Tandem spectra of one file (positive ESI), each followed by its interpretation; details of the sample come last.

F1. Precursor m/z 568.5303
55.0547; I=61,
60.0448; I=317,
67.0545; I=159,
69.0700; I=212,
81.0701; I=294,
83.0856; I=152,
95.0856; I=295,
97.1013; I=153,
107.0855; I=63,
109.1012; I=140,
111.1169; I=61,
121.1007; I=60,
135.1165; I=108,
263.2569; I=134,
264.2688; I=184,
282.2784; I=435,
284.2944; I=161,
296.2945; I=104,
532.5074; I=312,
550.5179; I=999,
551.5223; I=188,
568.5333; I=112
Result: The ion is C35H70NO4+. Retention 398 s.
Peak assignments: 55.0547 C4H7+; 60.0448 C2H6NO+; 67.0545 C5H7+; 69.0700 C5H9+; 81.0701 C6H9+; 83.0856 C6H11+; 95.0856 C7H11+; 97.1013 C7H13+; 107.0855 C8H11+; 109.1012 C8H13+; 111.1169 C8H15+; 121.1007 C9H13+; 135.1165 C10H15+; 264.2688 C18H34N+; 282.2784 C18H36NO+; 284.2944 C18H38NO+; 296.2945 C19H38NO+; 532.5074 C35H66NO2+ loss of 2 H2O; 550.5179 C35H68NO3+ loss of H2O; 568.5333 C35H70NO4+ precursor

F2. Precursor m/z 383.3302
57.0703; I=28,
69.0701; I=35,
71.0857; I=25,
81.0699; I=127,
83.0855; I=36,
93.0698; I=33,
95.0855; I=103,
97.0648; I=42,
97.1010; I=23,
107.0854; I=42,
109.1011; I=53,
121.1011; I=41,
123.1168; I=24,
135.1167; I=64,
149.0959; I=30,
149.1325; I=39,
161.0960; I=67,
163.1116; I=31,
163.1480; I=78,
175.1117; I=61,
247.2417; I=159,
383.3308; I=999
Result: Likely formula C27H42O ([M+H]+, ion C27H43O+). Retention 399 s.
Chance of each structure for C27H42O [M+H]+: 20% 3,5-cholestadien-7-one, CC(C)CCCC(C)C1CCC2C3C(=O)C=C4C=CCCC4(C)C3CCC12C; 18% CC(C)CCCC(C)C1CCC2C3=CC=C4CC(=O)CCC4(C)C3CCC21C; 62% none of these
Peak assignments: 57.0703 C4H9+; 69.0701 C5H9+; 71.0857 C5H11+; 81.0699 C6H9+; 83.0855 C6H11+; 93.0698 C7H9+; 95.0855 C7H11+; 97.0648 C6H9O+; 97.1010 C7H13+; 107.0854 C8H11+; 109.1011 C8H13+; 121.1011 C9H13+; 123.1168 C9H15+; 135.1167 C10H15+; 149.0959 C10H13O+; 149.1325 C11H17+; 161.0960 C11H13O+; 163.1116 C11H15O+; 163.1480 C12H19+; 175.1117 C12H15O+; 247.2417 C18H31+ loss of C9H12O; 383.3308 C27H43O+ precursor

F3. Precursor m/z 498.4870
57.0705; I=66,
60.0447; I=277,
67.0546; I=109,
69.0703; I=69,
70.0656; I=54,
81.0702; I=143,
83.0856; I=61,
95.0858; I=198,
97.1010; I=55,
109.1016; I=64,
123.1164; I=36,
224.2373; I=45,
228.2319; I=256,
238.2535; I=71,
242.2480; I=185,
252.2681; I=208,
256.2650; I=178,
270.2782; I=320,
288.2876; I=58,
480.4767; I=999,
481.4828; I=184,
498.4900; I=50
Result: Likely formula C31H63NO3 ([M+H]+, ion C31H64NO3+). Retention 400 s.
Peak assignments: 57.0705 C4H9+; 60.0447 C2H6NO+; 67.0546 C5H7+; 69.0703 C5H9+; 70.0656 C4H8N+; 81.0702 C6H9+; 83.0856 C6H11+; 95.0858 C7H11+; 97.1010 C7H13+; 109.1016 C8H13+; 224.2373 C15H30N+; 228.2319 C14H30NO+; 238.2535 C16H32N+; 242.2480 C15H32NO+; 252.2681 C17H34N+; 270.2782 C17H36NO+; 480.4767 C31H62NO2+ loss of H2O; 498.4900 C31H64NO3+ precursor

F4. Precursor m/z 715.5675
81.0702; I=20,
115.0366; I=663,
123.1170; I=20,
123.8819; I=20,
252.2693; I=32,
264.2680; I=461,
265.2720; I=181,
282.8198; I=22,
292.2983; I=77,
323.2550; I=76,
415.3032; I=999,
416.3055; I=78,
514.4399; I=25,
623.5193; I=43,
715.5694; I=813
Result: No confident match or formula. Retention 403 s.

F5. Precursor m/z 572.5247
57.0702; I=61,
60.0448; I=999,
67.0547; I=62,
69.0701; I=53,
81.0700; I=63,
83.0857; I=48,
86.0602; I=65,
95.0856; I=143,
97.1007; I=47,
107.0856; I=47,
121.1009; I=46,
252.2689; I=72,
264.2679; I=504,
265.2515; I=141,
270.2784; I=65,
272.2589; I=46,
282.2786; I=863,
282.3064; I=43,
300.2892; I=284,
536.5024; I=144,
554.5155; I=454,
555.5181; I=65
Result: Likely formula C34H69NO5 ([M+H]+, ion C34H70NO5+). Likely class: Sphingolipids. Retention 404 s.
Peak assignments: 57.0702 C4H9+; 60.0448 C2H6NO+; 67.0547 C5H7+; 69.0701 C5H9+; 81.0700 C6H9+; 83.0857 C6H11+; 86.0602 C4H8NO+; 95.0856 C7H11+; 97.1007 C7H13+; 107.0856 C8H11+; 121.1009 C9H13+; 252.2689 C17H34N+; 264.2679 C18H34N+; 265.2515 C18H33O+; 270.2784 C17H36NO+; 272.2589 C16H34NO2+; 282.2786 C18H36NO+; 300.2892 C18H38NO2+; 536.5024 C34H66NO3+ loss of 2 H2O; 554.5155 C34H68NO4+ loss of H2O

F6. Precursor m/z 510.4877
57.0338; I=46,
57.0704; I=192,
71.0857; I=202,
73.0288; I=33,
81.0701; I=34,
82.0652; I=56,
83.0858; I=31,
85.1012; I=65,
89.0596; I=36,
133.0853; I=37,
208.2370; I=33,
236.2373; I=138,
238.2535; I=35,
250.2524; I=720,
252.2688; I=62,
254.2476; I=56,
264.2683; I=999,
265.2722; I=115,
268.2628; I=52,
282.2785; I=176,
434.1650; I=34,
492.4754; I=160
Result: ceramide; Cer 32:1;O2; C32H63NO3; [M+H]+. Retention 404 s.
Peak assignments: 57.0338 C3H5O+; 57.0704 C4H9+; 71.0857 C5H11+; 82.0652 C5H8N+; 85.1012 C6H13+; 236.2373 C16H30N+; 250.2524 C17H32N+; 252.2688 C17H34N+; 254.2476 C16H32NO+; 264.2683 C18H34N+; 268.2628 C17H34NO+; 282.2785 C18H36NO+; 492.4754 C32H62NO2+ loss of H2O

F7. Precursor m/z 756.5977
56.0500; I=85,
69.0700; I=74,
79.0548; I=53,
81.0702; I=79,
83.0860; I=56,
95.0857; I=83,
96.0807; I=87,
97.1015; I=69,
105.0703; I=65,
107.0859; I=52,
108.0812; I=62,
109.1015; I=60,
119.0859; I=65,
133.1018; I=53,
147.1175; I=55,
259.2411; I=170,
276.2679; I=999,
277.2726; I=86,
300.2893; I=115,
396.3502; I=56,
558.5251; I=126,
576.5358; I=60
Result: Likely formula C43H81NO9 ([M+H]+, ion C43H82NO9+). Retention 406 s.
Peak assignments: 56.0500 C3H6N+; 69.0700 C5H9+; 79.0548 C6H7+; 81.0702 C6H9+; 83.0860 C6H11+; 95.0857 C7H11+; 96.0807 C6H10N+; 97.1015 C7H13+; 105.0703 C8H9+; 107.0859 C8H11+; 108.0812 C7H10N+; 109.1015 C8H13+; 119.0859 C9H11+; 133.1018 C10H13+; 147.1175 C11H15+; 259.2411 C19H31+; 276.2679 C19H34N+; 300.2893 C18H38NO2+; 558.5251 C37H68NO2+ loss of C6H14O7; 576.5358 C37H70NO3+ loss of C6H12O6

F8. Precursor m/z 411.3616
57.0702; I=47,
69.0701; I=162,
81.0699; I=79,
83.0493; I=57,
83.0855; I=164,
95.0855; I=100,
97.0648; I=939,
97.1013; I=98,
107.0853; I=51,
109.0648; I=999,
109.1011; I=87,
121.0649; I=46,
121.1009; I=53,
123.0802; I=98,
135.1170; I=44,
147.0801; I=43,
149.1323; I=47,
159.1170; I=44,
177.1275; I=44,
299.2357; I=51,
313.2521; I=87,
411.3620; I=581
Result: Likely formula C29H46O ([M+H]+, ion C29H47O+). Retention 407 s.
Chance of each structure for C29H46O [M+H]+: 21% Stigmasta-4,22-dien-3-one, CCC(C=CC(C)C1CCC2C3CCC4=CC(=O)CCC4(C)C3CCC12C)C(C)C; 3% C=C(CCC(C)C1CCC2C3CCC4=CC(=O)CCC4(C)C3CCC12C)C(C)CC; 76% none of these
Peak assignments: 57.0702 C4H9+; 69.0701 C5H9+; 81.0699 C6H9+; 83.0493 C5H7O+; 83.0855 C6H11+; 95.0855 C7H11+; 97.0648 C6H9O+; 97.1013 C7H13+; 107.0853 C8H11+; 109.0648 C7H9O+; 109.1011 C8H13+; 121.0649 C8H9O+; 121.1009 C9H13+; 123.0802 C8H11O+; 135.1170 C10H15+; 147.0801 C10H11O+; 149.1323 C11H17+; 159.1170 C12H15+; 177.1275 C12H17O+; 299.2357 C21H31O+ loss of C8H16; 313.2521 C22H33O+ loss of C7H14; 411.3620 C29H47O+ precursor

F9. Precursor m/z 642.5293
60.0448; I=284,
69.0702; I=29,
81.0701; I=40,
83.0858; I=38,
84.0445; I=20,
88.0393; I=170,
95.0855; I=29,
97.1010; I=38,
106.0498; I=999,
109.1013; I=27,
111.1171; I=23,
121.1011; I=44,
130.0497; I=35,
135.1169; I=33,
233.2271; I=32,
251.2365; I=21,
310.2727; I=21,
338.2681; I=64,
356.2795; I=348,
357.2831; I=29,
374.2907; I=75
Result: Likely formula C37H71NO7 ([M+H]+, ion C37H72NO7+). Retention 408 s.
Chance of each structure for C37H71NO7 [M+H]+: 14% CC(C)CCCCCCCCCCCC(O)CC(=O)OC(CCCCCCCCCCCC(C)C)CC(=O)NC(CO)C(=O)O (in silico); 86% none of these
Peak assignments: 60.0448 C2H6NO+; 88.0393 C3H6NO2+; 106.0498 C3H8NO3+; 121.1011 C9H13+; 338.2681 C20H36NO3+; 356.2795 C20H38NO4+; 374.2907 C20H40NO5+

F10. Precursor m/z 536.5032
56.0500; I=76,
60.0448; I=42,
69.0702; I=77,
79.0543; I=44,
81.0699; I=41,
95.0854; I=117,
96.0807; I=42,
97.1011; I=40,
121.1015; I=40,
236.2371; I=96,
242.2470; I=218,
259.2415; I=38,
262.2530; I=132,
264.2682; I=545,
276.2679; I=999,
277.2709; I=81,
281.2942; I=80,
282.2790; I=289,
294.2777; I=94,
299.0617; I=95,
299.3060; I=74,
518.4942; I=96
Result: ceramide; Cer 34:2;O2; C34H65NO3; [M+H]+. Sum composition; the individual chains are not resolved. Retention 409 s.
Peak assignments: 56.0500 C3H6N+; 60.0448 C2H6NO+; 69.0702 C5H9+; 79.0543 C6H7+; 81.0699 C6H9+; 95.0854 C7H11+; 96.0807 C6H10N+; 121.1015 C9H13+; 236.2371 C16H30N+; 242.2470 C15H32NO+; 262.2530 C18H32N+; 264.2682 C18H34N+; 276.2679 C19H34N+; 282.2790 C18H36NO+; 294.2777 C19H36NO+; 518.4942 C34H64NO2+ loss of H2O

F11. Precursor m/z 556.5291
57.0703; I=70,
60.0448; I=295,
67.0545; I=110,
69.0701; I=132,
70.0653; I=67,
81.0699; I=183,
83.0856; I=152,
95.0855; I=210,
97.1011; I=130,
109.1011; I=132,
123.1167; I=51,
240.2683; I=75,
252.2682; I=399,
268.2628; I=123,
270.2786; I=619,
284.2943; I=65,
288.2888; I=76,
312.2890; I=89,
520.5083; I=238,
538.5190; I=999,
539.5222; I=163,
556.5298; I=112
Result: Likely formula C34H69NO4 ([M+H]+, ion C34H70NO4+). Likely class: Sphingolipids. Retention 410 s.
Peak assignments: 57.0703 C4H9+; 60.0448 C2H6NO+; 67.0545 C5H7+; 69.0701 C5H9+; 70.0653 C4H8N+; 81.0699 C6H9+; 83.0856 C6H11+; 95.0855 C7H11+; 97.1011 C7H13+; 109.1011 C8H13+; 123.1167 C9H15+; 240.2683 C16H34N+; 252.2682 C17H34N+; 268.2628 C17H34NO+; 270.2786 C17H36NO+; 284.2943 C18H38NO+; 288.2888 C17H38NO2+; 312.2890 C19H38NO2+; 520.5083 C34H66NO2+ loss of 2 H2O; 538.5190 C34H68NO3+ loss of H2O; 556.5298 C34H70NO4+ precursor

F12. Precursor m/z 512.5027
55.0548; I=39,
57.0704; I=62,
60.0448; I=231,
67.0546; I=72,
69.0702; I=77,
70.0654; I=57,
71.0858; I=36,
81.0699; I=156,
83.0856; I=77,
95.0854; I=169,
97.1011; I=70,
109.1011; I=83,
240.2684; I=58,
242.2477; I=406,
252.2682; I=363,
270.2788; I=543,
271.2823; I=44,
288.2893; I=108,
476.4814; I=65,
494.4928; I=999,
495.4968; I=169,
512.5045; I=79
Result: Likely formula C32H65NO3 ([M+H]+, ion C32H66NO3+). Retention 411 s.
Peak assignments: 57.0704 C4H9+; 60.0448 C2H6NO+; 67.0546 C5H7+; 69.0702 C5H9+; 70.0654 C4H8N+; 81.0699 C6H9+; 83.0856 C6H11+; 95.0854 C7H11+; 97.1011 C7H13+; 109.1011 C8H13+; 240.2684 C16H34N+; 242.2477 C15H32NO+; 252.2682 C17H34N+; 270.2788 C17H36NO+; 288.2893 C17H38NO2+; 476.4814 C32H62NO+ loss of 2 H2O; 494.4928 C32H64NO2+ loss of H2O; 512.5045 C32H66NO3+ precursor

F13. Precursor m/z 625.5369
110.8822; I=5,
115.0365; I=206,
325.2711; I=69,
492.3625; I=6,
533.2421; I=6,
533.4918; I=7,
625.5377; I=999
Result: No annotation. Retention 417 s.

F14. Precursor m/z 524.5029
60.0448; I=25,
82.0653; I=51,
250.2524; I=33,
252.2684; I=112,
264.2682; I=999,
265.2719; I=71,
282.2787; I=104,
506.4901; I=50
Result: Head-group and chain ions give ceramide: Cer 18:1;O2/15:0, C33H65NO3, [M+H]+. Retention 417 s.
Peak assignments: 82.0653 C5H8N+; 252.2684 C17H34N+; 264.2682 C18H34N+; 282.2787 C18H36NO+; 506.4901 C33H64NO2+ loss of H2O

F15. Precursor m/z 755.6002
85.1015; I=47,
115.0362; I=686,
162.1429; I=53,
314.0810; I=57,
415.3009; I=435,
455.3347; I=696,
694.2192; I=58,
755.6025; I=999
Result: Unknown. Retention 424 s.

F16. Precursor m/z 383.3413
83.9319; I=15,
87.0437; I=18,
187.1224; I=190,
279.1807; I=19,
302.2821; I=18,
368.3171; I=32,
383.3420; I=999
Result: The ion is C26H43N2+. Retention 432 s.
Peak assignments: 187.1224 C12H15N2+ loss of C14H28; 368.3171 C25H40N2+•; 383.3420 C26H43N2+ precursor

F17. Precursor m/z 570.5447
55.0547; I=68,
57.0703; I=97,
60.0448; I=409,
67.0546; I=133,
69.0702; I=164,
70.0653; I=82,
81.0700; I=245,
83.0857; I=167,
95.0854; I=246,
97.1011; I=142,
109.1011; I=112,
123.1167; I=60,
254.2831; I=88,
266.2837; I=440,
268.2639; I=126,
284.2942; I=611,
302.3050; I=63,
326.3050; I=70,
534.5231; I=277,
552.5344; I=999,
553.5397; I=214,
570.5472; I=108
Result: Likely formula C35H71NO4 ([M+H]+, ion C35H72NO4+). Retention 434 s.
Peak assignments: 55.0547 C4H7+; 57.0703 C4H9+; 60.0448 C2H6NO+; 67.0546 C5H7+; 69.0702 C5H9+; 70.0653 C4H8N+; 81.0700 C6H9+; 83.0857 C6H11+; 95.0854 C7H11+; 97.1011 C7H13+; 109.1011 C8H13+; 123.1167 C9H15+; 254.2831 C17H36N+; 266.2837 C18H36N+; 268.2639 C17H34NO+; 284.2942 C18H38NO+; 302.3050 C18H40NO2+; 326.3050 C20H40NO2+; 534.5231 C35H68NO2+ loss of 2 H2O; 552.5344 C35H70NO3+ loss of H2O; 570.5472 C35H72NO4+ precursor

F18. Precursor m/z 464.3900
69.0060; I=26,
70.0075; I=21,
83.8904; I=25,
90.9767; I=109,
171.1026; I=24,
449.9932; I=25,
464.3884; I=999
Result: Not annotated. Retention 437 s.

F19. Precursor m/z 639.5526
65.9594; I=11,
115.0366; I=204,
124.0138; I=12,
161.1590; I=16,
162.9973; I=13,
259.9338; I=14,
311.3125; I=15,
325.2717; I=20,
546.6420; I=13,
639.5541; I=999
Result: Unassigned. Retention 439 s.

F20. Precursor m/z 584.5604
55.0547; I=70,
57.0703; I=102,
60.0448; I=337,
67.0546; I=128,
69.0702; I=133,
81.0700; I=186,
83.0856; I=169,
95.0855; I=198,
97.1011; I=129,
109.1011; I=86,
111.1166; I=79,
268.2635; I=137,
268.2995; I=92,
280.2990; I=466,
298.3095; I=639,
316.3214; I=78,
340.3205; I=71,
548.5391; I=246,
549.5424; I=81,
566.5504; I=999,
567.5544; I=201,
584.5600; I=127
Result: Likely formula C36H73NO4 ([M+H]+, ion C36H74NO4+). Likely class: Sphingolipids. Retention 443 s.
Peak assignments: 55.0547 C4H7+; 57.0703 C4H9+; 60.0448 C2H6NO+; 67.0546 C5H7+; 69.0702 C5H9+; 81.0700 C6H9+; 83.0856 C6H11+; 95.0855 C7H11+; 97.1011 C7H13+; 109.1011 C8H13+; 111.1166 C8H15+; 268.2635 C17H34NO+; 268.2995 C18H38N+; 280.2990 C19H38N+; 298.3095 C19H40NO+; 316.3214 C19H42NO2+; 340.3205 C21H42NO2+; 548.5391 C36H70NO2+ loss of 2 H2O; 566.5504 C36H72NO3+ loss of H2O; 584.5600 C36H74NO4+ precursor

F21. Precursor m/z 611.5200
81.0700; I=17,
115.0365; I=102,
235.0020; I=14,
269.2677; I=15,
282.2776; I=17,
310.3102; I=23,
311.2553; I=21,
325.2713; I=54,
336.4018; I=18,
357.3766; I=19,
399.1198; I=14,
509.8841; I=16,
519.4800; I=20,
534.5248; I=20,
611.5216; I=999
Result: No confident match or formula. Retention 444 s.

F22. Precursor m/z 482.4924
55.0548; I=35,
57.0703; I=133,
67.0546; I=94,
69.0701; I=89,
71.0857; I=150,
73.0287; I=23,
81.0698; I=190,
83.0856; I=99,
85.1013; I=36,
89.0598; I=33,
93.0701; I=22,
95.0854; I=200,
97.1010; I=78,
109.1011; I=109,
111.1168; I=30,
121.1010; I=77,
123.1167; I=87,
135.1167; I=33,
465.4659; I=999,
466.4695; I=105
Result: Ion C31H64NO2+; neutral C31H63NO2, RDBE 1; structure open. Retention 446 s.
Peak assignments: 57.0703 C4H9+; 67.0546 C5H7+; 69.0701 C5H9+; 71.0857 C5H11+; 81.0698 C6H9+; 83.0856 C6H11+; 95.0854 C7H11+; 97.1010 C7H13+; 109.1011 C8H13+; 121.1010 C9H13+; 123.1167 C9H15+; 465.4659 C31H61O2+ loss of NH3

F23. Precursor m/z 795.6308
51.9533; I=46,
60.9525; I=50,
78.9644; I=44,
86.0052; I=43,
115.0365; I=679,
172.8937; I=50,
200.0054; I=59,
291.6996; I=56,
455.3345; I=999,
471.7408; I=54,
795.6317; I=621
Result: Unknown. Retention 448 s.

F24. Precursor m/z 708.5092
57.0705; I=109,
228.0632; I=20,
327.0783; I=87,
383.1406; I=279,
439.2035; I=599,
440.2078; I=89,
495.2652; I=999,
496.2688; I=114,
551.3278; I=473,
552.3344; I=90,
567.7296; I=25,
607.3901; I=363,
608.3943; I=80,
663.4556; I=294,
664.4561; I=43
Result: Unknown. Retention 450 s.

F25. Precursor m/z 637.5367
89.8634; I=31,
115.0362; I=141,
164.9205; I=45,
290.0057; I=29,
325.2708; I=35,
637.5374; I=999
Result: Unassigned. Retention 450 s.

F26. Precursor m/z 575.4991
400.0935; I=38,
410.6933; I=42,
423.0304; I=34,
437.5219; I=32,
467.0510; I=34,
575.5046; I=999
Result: Not annotated. Retention 455 s.

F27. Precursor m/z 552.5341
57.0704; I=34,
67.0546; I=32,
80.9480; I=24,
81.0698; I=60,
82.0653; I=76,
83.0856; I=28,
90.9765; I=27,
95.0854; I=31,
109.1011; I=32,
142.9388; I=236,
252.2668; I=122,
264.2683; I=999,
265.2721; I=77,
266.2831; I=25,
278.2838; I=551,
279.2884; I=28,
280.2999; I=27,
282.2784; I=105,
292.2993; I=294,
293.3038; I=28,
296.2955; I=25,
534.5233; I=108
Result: Lipid: Cer 35:1;O2 (C35H69NO3, [M+H]+). Retention 457 s.
Peak assignments: 81.0698 C6H9+; 82.0653 C5H8N+; 264.2683 C18H34N+; 278.2838 C19H36N+; 282.2784 C18H36NO+; 292.2993 C20H38N+; 534.5233 C35H68NO2+ loss of H2O

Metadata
Source given for the study: environmental samples
Acquired on: Q Exactive
Preparation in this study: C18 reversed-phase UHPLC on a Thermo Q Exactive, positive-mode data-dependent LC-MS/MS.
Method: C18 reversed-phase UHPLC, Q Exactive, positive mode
Data set: EMP 500 Metabolomics
Repository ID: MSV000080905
